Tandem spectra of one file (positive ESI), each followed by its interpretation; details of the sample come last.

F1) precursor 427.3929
67.0547|0.164 = C5H7+; 81.0701|0.532 = C6H9+; 83.0857|0.248 = C6H11+; 85.0285|0.346; 93.0700|0.223 = C7H9+; 95.0856|1.000 = C7H11+; 97.1014|0.217 = C7H13+; 107.0858|0.634 = C8H11+; 109.1013|0.875 = C8H13+; 119.0861|0.162 = C9H11+; 121.1012|0.664; 123.1167|0.632 = C9H15+; 133.1016|0.173; 135.1170|0.582; 137.1324|0.184 = C10H17+; 147.1171|0.192 = C11H15+; 149.1327|0.686 = C11H17+; 163.1485|0.469 = C12H19+; 175.1484|0.214 = C13H19+; 177.1640|0.566 = C13H21+; 189.1638|0.247 = C14H21+; 191.1795|0.415 = C14H23+; 203.1799|0.159 = C15H23+; 205.1954|0.166 = C15H25+; 217.1951|0.160 = C16H25+; 219.2111|0.304 = C16H27+; 409.3834|0.173 = C30H49+ (H2O lost); 427.3931|0.428 = C30H51O+ (precursor)
Call: C30H51O+; most likely C30H50O as [M+H]+. No structure assigned. Likely class: Prenol lipids. Confidence 0.94. Eluted at 7.4 min.
Ranked candidates for C30H50O [M+H]+: 43% Friedelin, CC1C(=O)CCC2C1(C)CCC1C2(C)CCC2(C)C3CC(C)(C)CCC3(C)CCC12C; 8% Germanicol, CC1(C)C=C2C3CCC4C5(C)CCC(O)C(C)(C)C5CCC4(C)C3(C)CCC2(C)CC1; 5% CC1C(=O)CCC2C1(C)CCC1(C)C3(C)CCC4(C)CCC(C)(C)CC4C3CCC21C; 3% CC1CC(C)(C)CC2C1CCC1(C)C3CCC4(C)C(C)C(=O)CCC4C3(C)CCC21C; 41% something else

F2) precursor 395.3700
57.0340|0.195; 57.0705|0.094 = C4H9+; 69.0703|0.220 = C5H9+; 71.0858|0.099 = C5H11+; 81.0702|0.556 = C6H9+; 83.0857|0.094 = C6H11+; 89.0596|0.086; 93.0701|0.184 = C7H9+; 95.0856|0.896 = C7H11+; 97.1014|0.168 = C7H13+; 105.0701|0.100 = C8H9+; 107.0856|0.312 = C8H11+; 109.1013|1.000 = C8H13+; 121.1011|0.505; 123.1168|0.280 = C9H15+; 133.1017|0.310; 135.1171|0.530; 145.1012|0.198 = C11H13+; 147.1170|0.200 = C11H15+; 149.1327|0.290 = C11H17+; 159.1165|0.313 = C12H15+; 161.1330|0.101 = C12H17+; 163.1482|0.242 = C12H19+; 177.1645|0.098 = C13H21+; 191.1795|0.894 = C14H23+; 203.1798|0.274 = C15H23+; 313.2890|0.087 = C23H37+ (C6H10 lost); 395.3642|0.360 = C29H47+ (precursor)
Call: Ion formula C29H47+; adduct and structure open. Likely class: Steroids and steroid derivatives. Confidence 0.99. Eluted at 7.1 min.

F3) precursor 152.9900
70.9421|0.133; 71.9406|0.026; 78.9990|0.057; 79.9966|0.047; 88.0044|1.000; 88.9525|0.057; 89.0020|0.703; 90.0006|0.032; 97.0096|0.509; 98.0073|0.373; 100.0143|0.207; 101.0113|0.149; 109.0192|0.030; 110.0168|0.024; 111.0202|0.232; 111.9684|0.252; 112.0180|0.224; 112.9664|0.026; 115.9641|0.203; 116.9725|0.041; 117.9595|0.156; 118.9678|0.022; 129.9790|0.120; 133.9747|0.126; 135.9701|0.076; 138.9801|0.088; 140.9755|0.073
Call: Unknown. Eluted at 7.8 min.

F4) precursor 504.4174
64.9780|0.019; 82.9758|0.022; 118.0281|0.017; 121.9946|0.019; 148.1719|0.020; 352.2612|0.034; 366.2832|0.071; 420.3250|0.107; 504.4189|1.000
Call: Unknown. Eluted at 7.4 min.

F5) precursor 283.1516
55.0548|0.105 = C4H7+; 57.0705|0.132 = C4H9+; 67.0548|0.119 = C5H7+; 69.0702|0.277 = C5H9+; 71.0859|0.275 = C5H11+; 81.0701|0.321 = C6H9+; 83.0856|0.266 = C6H11+; 84.9599|0.072; 93.0697|0.128 = C7H9+; 95.0493|0.083 = C6H7O+; 95.0856|0.112 = C7H11+; 97.0646|0.118 = C6H9O+; 97.1012|0.108 = C7H13+; 99.0441|0.273 = C5H7O2+; 107.0852|0.091 = C8H11+; 109.1014|0.140 = C8H13+; 123.1161|0.072 = C9H15+; 125.0958|0.102; 135.1171|0.091; 149.1329|0.093 = C11H17+; 223.1336|0.093 = C13H19O3+ (H5NaO2 lost); 232.9282|0.091; 247.2421|0.119; 249.1435|0.074; 250.9411|0.086; 261.0420|0.165; 265.1430|0.261 = C13H22NaO4+ (H2O lost); 283.1514|1.000 = C13H24NaO5+ (precursor)
Call: Ion formula C13H24NaO5+; adduct and structure open. This ion alone may not settle the call. Confidence 0.93. Eluted at 8.2 min.

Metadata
Source: Homo sapiens
Acquired on: Q Exactive
Method: C18 positive ESI, Q Exactive
Extract: ethanol-water (9:1)
Clinical group: healthy
Material: feces
Study: Amerindians UrbanizationGradient
Tags: feces, urine, skin, urban
